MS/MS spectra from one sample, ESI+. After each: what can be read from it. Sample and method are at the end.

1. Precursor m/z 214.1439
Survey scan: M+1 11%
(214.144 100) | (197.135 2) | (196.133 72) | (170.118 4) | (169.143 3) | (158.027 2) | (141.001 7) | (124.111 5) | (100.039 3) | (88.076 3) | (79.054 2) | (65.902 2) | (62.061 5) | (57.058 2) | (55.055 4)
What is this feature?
Assigned ions: 196.133 C11H18NO2+, 170.118 C9H16NO2+, 124.111 C8H14N+, 62.061 C2H8NO+. Composition C11H20NO3+; not identified further. Elutes at 6.4 min. Collision energy 30.

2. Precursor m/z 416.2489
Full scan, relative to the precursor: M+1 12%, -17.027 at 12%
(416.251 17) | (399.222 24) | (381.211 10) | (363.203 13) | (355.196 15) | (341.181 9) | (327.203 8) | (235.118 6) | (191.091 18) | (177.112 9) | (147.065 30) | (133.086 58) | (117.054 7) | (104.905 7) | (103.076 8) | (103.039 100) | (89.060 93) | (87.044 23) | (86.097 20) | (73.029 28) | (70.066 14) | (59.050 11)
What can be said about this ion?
Main product ions: 399.222 C17H35O10+, 147.065 C6H11O4+, 103.039 C4H7O3+, 89.060 C4H9O2+, 87.044 C4H7O2+, 73.029 C3H5O2+. Composition C17H38NO10+; not identified further. Elutes at 6.5 min. Collision energy 30.

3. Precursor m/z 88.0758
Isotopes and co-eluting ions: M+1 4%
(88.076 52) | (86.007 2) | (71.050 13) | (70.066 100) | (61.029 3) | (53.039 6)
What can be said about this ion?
Fragments: 71.050 C4H7O+, 70.066 C4H8N+. Likely formula C4H9NO ([M+H]+, ion C4H10NO+). Elutes at 6.4 min. Collision energy 30.
Chance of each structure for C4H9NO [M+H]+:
- 0.13 3-iminobutan-2-ol, CC(=N)C(C)O
- 0.08 4-iminobutan-2-ol, CC(O)CC=N
- 0.05 4-iminobutan-1-ol, N=CCCCO
- 0.74 not listed

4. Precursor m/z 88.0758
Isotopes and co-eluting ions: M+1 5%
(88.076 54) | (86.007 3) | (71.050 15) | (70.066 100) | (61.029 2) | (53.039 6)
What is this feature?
Fragment formulas: 71.050 C4H7O+, 70.066 C4H8N+, 53.039 C4H5+. Likely formula C4H9NO ([M+H]+, ion C4H10NO+). Elutes at 6.2 min. Collision energy 30.
Chance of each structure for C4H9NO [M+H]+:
- 0.07 3-iminobutan-2-ol, CC(=N)C(C)O
- 0.07 4-iminobutan-2-ol, CC(O)CC=N
- 0.05 4-iminobutan-1-ol, N=CCCCO
- 0.81 not listed

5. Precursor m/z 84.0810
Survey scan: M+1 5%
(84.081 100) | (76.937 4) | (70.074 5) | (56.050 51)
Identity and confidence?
Composition C5H10N+; not identified further. Elutes at 6.1 min. Collision energy 30.
Chance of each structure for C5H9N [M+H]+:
- 0.33 Pentanenitrile, CCCCC#N
- 0.05 2-Methylbutyronitrile, CCC(C)C#N
- 0.62 not listed

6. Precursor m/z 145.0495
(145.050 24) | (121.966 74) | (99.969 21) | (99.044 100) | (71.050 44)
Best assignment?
Assigned ions: 99.044 C5H7O2+, 71.050 C4H7O+. Composition C6H9O4+; not identified further. Elutes at 6.2 min. Collision energy 30.

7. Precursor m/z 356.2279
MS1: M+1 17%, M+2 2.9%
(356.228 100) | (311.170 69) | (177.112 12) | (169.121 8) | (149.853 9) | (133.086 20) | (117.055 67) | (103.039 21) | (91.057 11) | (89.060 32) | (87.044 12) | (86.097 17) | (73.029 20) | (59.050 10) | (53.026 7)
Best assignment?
Assigned ions: 311.170 C13H27O8+, 177.112 C8H17O4+, 117.055 C5H9O3+, 103.039 C4H7O3+, 89.060 C4H9O2+, 73.029 C3H5O2+. Ion formula probably C15H34NO8+. Elutes at 6.2 min. Collision energy 30.

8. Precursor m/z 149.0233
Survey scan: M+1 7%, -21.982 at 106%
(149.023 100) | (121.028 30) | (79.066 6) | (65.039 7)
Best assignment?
Peaks explained: 121.028 C7H5O2+, 65.039 C5H5+. Composition C8H5O3+; not identified further. May be an in-source fragment. Elutes at 6.2 min. Collision energy 30.

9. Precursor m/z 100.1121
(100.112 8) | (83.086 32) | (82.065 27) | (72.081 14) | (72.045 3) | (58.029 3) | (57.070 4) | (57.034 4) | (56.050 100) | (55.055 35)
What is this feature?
Fragments: 83.086 C6H11+, 72.081 C4H10N+, 56.050 C3H6N+, 55.055 C4H7+. Likely formula C6H13N ([M+H]+, ion C6H14N+). Class: Organonitrogen compounds. Elutes at 6.3 min. Collision energy 30.
Chance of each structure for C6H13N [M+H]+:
- 0.45 Cyclohexylamine, NC1CCCCC1
- 0.55 not listed

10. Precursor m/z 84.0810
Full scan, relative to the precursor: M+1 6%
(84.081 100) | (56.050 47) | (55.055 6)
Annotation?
Peaks explained: 56.050 C3H6N+, 55.055 C4H7+. Composition C5H10N+; not identified further. May be an in-source fragment. Elutes at 6.4 min. Collision energy 30.

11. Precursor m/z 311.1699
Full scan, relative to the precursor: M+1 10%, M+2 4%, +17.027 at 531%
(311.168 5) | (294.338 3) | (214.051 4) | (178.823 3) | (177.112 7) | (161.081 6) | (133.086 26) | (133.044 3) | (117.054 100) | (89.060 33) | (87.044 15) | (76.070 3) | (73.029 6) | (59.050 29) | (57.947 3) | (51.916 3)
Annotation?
Composition C13H27O8+; not identified further. Class: Carboxylic acids and derivatives. Elutes at 6.2 min. Collision energy 30.

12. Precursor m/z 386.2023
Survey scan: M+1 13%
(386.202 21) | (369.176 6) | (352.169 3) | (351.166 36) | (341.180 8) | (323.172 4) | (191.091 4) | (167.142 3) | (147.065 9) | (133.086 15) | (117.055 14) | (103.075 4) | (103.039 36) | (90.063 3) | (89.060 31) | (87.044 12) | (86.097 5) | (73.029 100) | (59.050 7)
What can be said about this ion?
Fragment formulas: 351.166 C15H27O9+, 103.039 C4H7O3+, 73.029 C3H5O2+. Likely formula C15H28O10 ([M+NH4]+, ion C15H32NO10+). Elutes at 6.4 min. Collision energy 30.
Chance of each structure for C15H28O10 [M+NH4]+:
- 0.17 O=COCCOCCOCCOCCOCCOCCOCC(=O)O (in silico)
- 0.04 O=COC(=O)COCCOCCOCCOCCOCCOCCO (in silico)
- 0.79 not listed

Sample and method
Instrument: Thermo Scientific Q Exactive Plus
Repository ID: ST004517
